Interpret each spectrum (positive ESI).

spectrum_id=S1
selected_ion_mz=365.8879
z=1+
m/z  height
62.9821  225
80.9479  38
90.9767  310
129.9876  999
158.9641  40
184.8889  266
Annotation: Not annotated. Eluted at 9.2 min.

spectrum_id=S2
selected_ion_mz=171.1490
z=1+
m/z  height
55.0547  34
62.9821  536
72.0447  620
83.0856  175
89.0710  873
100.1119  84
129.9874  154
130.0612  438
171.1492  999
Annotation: Ion C9H19N2O+, likely [M+H]+ of C9H18N2O; structure open. (p = 0.96). Eluted at 9.0 min.
Peaks: 72.0447 C3H6NO+ loss of C6H13N; 83.0856 C6H11+ loss of C3H8N2O; 89.0710 C3H9N2O+ loss of C6H10; 100.1119 C6H14N+ loss of C3H5NO; 171.1492 C9H19N2O+ precursor
Possible structures for C9H18N2O [M+H]+ (probability): 3-Cyclohexyl-1,1-dimethylurea, CN(C)C(=O)NC1CCCCC1: 0.16; something else: 0.84

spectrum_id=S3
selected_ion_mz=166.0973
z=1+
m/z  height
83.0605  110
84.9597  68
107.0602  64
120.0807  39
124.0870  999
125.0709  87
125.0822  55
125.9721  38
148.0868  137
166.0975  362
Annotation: Ion C8H12N3O+, likely [M+H]+ of C8H11N3O; structure open. (p = 0.87). Eluted at 9.1 min.
Peaks: 83.0605 C4H7N2+ loss of C4H5NO; 107.0602 C6H7N2+ loss of C2H5NO; 124.0870 C6H10N3+ loss of C2H2O; 125.0709 C6H9N2O+ loss of C2H3N; 148.0868 C8H10N3+ loss of H2O; 166.0975 C8H12N3O+ precursor
Possible structures for C8H11N3O [M+H]+ (probability): N-(2,5-dimethylpyrimidin-4-yl)acetamide, CC(=O)Nc1nc(C)ncc1C (in silico): 0.09; CC(=O)Nc1cnc(C)nc1C (in silico): 0.04; CC(=O)Nc1nc(C)cnc1C (in silico): 0.04; something else: 0.83

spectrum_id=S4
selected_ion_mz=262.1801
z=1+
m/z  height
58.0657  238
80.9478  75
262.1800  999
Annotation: The ion is C16H24NO2+. (p = 0.96). Eluted at 9.4 min.
Peaks: 58.0657 C3H8N+; 262.1800 C16H24NO2+ precursor
Possible structures for C16H25NO3 [M+H-H2O]+ (probability): Axomadol, COc1cccc(C2(O)CC(O)CCC2CN(C)C)c1: 0.13; something else: 0.87
